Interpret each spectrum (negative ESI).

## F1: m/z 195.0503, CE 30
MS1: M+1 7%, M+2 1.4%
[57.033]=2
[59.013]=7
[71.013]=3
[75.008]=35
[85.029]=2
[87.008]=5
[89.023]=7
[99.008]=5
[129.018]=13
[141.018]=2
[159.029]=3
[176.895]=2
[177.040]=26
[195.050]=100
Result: [M-H]- of C6H12O7. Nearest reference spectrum Gluconic acid, OCC(O)C(O)C(O)C(O)C(=O)O; the fit is partial, so an isomer is as likely. Regioisomers cannot be ruled out by MS2. RT = 597 s.
Assigned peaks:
195.050 = C6H11O7- precursor
177.040 = C6H9O6- (H2O lost)
159.029 = C6H7O5- (2 H2O lost)
141.018 = C6H5O4- (3 H2O lost)
129.018 = C5H5O4- (CH6O3 lost)
99.008 = C4H3O3- (C2H8O4 lost)
89.023 = C3H5O3-
87.008 = C3H3O3-
85.029 = C4H5O2-
75.008 = C2H3O3-
71.013 = C3H3O2-
59.013 = C2H3O2-
57.033 = C3H5O-

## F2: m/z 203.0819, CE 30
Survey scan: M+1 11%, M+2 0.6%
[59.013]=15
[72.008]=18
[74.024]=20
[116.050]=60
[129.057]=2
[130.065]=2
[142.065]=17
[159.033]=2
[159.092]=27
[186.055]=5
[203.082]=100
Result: Putatively Tryptophan (C11H12N2O2, [M-H]-): NC(Cc1c[nH]c2ccccc12)C(=O)O. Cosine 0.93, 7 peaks. RT = 512 s.
Assigned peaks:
203.082 = C11H11N2O2- precursor
186.055 = C11H8NO2- (NH3 lost)
159.092 = C10H11N2- (CO2 lost)
142.065 = C10H8N- (CH3NO2 lost)
130.065 = C9H8N- (C2H3NO2 lost)
116.050 = C8H6N- (C3H5NO2 lost)
74.024 = C2H4NO2- glycinate
72.008 = C2H2NO2-

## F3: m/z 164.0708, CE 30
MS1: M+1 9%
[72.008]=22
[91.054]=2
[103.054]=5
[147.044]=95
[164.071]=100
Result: Phenylalanine, NC(Cc1ccccc1)C(=O)O; C9H11NO2, [M-H]-. No standard was run. (p = 0.97). RT = 490 s.
Assigned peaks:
164.071 = C9H10NO2- precursor
147.044 = C9H7O2- (NH3 lost)
103.054 = C8H7- (CH3NO2 lost)
72.008 = C2H2NO2- (C7H8 lost)
Possible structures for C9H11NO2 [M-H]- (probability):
Phenylalanine, NC(Cc1ccccc1)C(=O)O 0.97
something else 0.03

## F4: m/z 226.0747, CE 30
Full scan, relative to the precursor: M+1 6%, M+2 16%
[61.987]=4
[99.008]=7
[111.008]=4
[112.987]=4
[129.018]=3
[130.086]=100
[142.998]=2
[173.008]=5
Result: C7H16NO5S- fits the precursor and fragments; [M-H]- of C7H17NO5S. Structure not assigned. RT = 503 s.
Assigned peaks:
130.086 = C6H12NO2- (CH4O3S lost)
112.987 = C4HO4-
99.008 = C4H3O3-

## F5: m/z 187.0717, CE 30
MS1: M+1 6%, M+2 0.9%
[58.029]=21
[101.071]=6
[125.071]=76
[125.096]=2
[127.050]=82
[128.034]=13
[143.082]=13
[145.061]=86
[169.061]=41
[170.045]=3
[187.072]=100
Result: [M-H]-, C7H12N2O4, CC(O)=NC(CCC(=N)O)C(=O)O, Aceglutamide [level 2] Regioisomers cannot be ruled out by MS2. RT = 568 s.
Assigned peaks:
187.072 = C7H11N2O4- precursor
170.045 = C7H8NO4- (NH3 lost)
169.061 = C7H9N2O3- (H2O lost)
145.061 = C5H9N2O3- (C2H2O lost)
143.082 = C6H11N2O2- (CO2 lost)
128.034 = C5H6NO3- (C2H5NO lost)
127.050 = C5H7N2O2- (C2H4O2 lost)
125.071 = C6H9N2O- (CH2O3 lost)
101.071 = C4H9N2O- (C3H2O3 lost)
58.029 = C2H4NO-

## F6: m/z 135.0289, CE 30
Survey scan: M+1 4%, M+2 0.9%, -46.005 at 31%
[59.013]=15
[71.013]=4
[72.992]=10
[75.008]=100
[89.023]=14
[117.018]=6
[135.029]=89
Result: Level 2: Threonic acid | C4H8O5 | [M-H]- | O=C(O)C(O)C(O)CO. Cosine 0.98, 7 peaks. RT = 588 s.
Assigned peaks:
135.029 = C4H7O5- precursor
117.018 = C4H5O4- (H2O lost)
89.023 = C3H5O3- (CH2O2 lost)
75.008 = C2H3O3- (C2H4O2 lost)
72.992 = C2HO3- (C2H6O2 lost)
71.013 = C3H3O2- (CH2O2 + H2O lost)
59.013 = C2H3O2- acetate or sugar cross-ring ion

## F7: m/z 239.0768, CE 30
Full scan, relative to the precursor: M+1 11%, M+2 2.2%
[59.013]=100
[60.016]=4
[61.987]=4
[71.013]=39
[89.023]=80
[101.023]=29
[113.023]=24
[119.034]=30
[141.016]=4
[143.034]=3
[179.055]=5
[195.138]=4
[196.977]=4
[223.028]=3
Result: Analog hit: Mannitol | OCC(O)C(O)C(O)C(O)CO | [M-H]- | delta +58.0055 | +C2H2O2. 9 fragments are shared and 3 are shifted. That gives C8H16O8 ([M-H]-). Treat the relationship as a lead only. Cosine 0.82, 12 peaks. RT = 555 s.
Assigned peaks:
143.034 = C6H7O4- (C2H8O4 lost)
119.034 = C4H7O4-
113.023 = C5H5O3-
101.023 = C4H5O3-
89.023 = C3H5O3-
71.013 = C3H3O2-
59.013 = C2H3O2-

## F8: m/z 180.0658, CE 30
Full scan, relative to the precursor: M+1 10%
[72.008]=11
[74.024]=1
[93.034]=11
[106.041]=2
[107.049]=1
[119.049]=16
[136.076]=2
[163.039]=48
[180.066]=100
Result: Neutral formula C9H11NO3 ([M-H]-); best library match Tyrosine, SMILES NC(Cc1ccc(O)cc1)C(=O)O. RT = 564 s.
Assigned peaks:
180.066 = C9H10NO3- precursor
163.039 = C9H7O3- (NH3 lost)
136.076 = C8H10NO- (CO2 lost)
119.049 = C8H7O- (CH3NO2 lost)
107.049 = C7H7O- (C2H3NO2 lost)
93.034 = C6H5O- (C3H5NO2 lost)
74.024 = C2H4NO2- glycinate
72.008 = C2H2NO2-

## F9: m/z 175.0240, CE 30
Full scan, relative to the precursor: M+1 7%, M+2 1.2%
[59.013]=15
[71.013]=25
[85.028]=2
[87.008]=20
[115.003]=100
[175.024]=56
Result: [M-H]-, C6H8O6, O=C1OC(C(O)CO)C(O)=C1O, Ascorbic acid [level 2] The isomer OCC(O)c1oc(O)c(O)c1O fits about as well. RT = 590 s.
Assigned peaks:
175.024 = C6H7O6- precursor
115.003 = C4H3O4- (C2H4O2 lost)
87.008 = C3H3O3- (C3H4O3 lost)
85.028 = C4H5O2- (C2H2O4 lost)
71.013 = C3H3O2-
59.013 = C2H3O2-

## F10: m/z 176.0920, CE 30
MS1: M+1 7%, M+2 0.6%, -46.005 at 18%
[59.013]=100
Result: Ion formula C7H14NO4-; adduct and structure open. (p = 0.94). RT = 555 s.
Assigned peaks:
59.013 = C2H3O2-

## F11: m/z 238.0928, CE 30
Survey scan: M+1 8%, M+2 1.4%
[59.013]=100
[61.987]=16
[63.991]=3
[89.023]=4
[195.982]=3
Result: Ion formula C8H16NO7-; adduct and structure open. (p = 0.99). RT = 561 s.
Assigned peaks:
59.013 = C2H3O2-

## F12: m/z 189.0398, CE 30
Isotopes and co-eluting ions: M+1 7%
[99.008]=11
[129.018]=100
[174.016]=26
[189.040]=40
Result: Ion formula C7H9O6-; adduct and structure open. (p = 1.00). RT = 491 s.
Assigned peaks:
189.040 = C7H9O6- precursor
174.016 = C6H6O6-•
129.018 = C5H5O4- (C2H4O2 lost)
99.008 = C4H3O3- (C3H6O3 lost)

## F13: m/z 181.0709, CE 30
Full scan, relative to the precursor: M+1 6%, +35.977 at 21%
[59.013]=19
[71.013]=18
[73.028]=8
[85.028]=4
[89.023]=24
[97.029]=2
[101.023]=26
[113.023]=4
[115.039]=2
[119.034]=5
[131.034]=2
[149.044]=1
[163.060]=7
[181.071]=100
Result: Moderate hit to Mannitol, OCC(O)C(O)C(O)C(O)CO; C6H14O6 as [M-H]-. The formula is firmer than the structure. RT = 533 s.
Assigned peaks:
181.071 = C6H13O6- precursor
163.060 = C6H11O5- (H2O lost)
149.044 = C5H9O5- (CH4O lost)
131.034 = C5H7O4- (CH6O2 lost)
119.034 = C4H7O4- (C2H6O2 lost)
115.039 = C5H7O3- (CH6O3 lost)
113.023 = C5H5O3- (CH8O3 lost)
101.023 = C4H5O3- (C2H8O3 lost)
97.029 = C5H5O2- (CH8O4 lost)
89.023 = C3H5O3- (C3H8O3 lost)
85.028 = C4H5O2- (C2H8O4 lost)
73.028 = C3H5O2-
71.013 = C3H3O2-
59.013 = C2H3O2-

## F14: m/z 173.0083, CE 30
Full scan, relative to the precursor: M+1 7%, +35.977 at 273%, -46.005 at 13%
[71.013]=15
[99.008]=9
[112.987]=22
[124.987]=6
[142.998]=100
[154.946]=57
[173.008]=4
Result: Ion formula C6H5O6-; adduct and structure open. Class: Lactones. (p = 1.00). RT = 487 s.
Assigned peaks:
173.008 = C6H5O6- precursor
142.998 = C5H3O5- (CH2O lost)
112.987 = C4HO4- (C2H4O2 lost)
99.008 = C4H3O3- (C2H2O3 lost)
71.013 = C3H3O2-

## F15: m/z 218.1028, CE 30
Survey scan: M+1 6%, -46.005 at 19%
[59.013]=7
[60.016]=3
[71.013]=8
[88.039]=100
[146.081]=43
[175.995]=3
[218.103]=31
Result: Level 2: pantothenic acid | C9H17NO5 | [M-H]- | C(=O)(O)CCNC(=O)C(O)C(C)(C)CO. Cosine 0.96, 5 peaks. RT = 485 s.
Assigned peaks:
218.103 = C9H16NO5- precursor
146.081 = C6H12NO3- (C3H4O2 lost)
88.039 = C3H6NO2-
71.013 = C3H3O2-
59.013 = C2H3O2- acetate or sugar cross-ring ion

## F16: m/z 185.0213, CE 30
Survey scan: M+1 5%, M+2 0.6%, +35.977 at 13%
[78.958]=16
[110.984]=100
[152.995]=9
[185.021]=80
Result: Ion formula C4H10O6P-; adduct and structure open. (p = 1.00). RT = 568 s.
Assigned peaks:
185.021 = C4H10O6P- precursor
152.995 = C3H6O5P- (CH4O lost)
110.984 = CH4O4P- (C3H6O2 lost)
78.958 = O3P-

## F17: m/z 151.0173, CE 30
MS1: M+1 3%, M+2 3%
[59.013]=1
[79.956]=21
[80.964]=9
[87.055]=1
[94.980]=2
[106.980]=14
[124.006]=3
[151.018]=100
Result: Ion C3H7N2O3S-, likely [M-H]- of C3H8N2O3S; structure open. (p = 0.99). RT = 587 s.
Assigned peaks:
151.018 = C3H7N2O3S- precursor
124.006 = C2H6NO3S- (HCN lost)
106.980 = C2H3O3S- (CH4N2 lost)
94.980 = CH3O3S- (C2H4N2 lost)
87.055 = C3H7N2O- (O2S lost)
80.964 = HO3S- (C3H6N2 lost)
Possible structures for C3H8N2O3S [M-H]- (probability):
NC=NCCS(=O)(=O)O (in silico) 0.11
C=NNCCS(=O)(=O)O (in silico) 0.10
something else 0.79

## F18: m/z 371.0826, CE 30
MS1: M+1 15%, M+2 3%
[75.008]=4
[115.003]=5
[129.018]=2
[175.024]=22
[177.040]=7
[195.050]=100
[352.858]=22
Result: Best ion formula, uncertain: C12H19O13-. (p = 0.71). RT = 595 s.
Assigned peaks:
195.050 = C6H11O7-
177.040 = C6H9O6-
175.024 = C6H7O6-
115.003 = C4H3O4-

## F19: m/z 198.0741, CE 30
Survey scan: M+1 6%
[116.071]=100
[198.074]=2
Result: Ion formula C7H13NNaO4-; adduct and structure open. Another ion of the same compound would help confirm this. (p = 0.92). RT = 554 s.
Assigned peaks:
198.074 = C7H13NNaO4- precursor
116.071 = C5H10NO2- (C2H3NaO2 lost)

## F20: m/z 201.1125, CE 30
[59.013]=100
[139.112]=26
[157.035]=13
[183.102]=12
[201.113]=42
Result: Ion formula C10H17O4-; adduct and structure open. (p = 0.93). RT = 488 s.
Assigned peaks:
201.113 = C10H17O4- precursor
183.102 = C10H15O3- (H2O lost)
139.112 = C9H15O- (CH2O3 lost)
59.013 = C2H3O2-
Possible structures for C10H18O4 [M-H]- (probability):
Sebacic acid, O=C(O)CCCCCCCCC(=O)O 0.13
something else 0.87

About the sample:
Organism: Mus musculus
Mass spectrometer: Thermo Q Exactive HF-X Orbitrap
Study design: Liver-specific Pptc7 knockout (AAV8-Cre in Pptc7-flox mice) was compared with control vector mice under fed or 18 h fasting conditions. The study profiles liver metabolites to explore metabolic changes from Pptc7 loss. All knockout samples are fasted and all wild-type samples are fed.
Material: Liver
Method: HILIC negative mode
Extract: acetonitrile/methanol/water 4/4/2
Treatment: fasting 18 h
Genotype: hepatic Pptc7 knockout
Title: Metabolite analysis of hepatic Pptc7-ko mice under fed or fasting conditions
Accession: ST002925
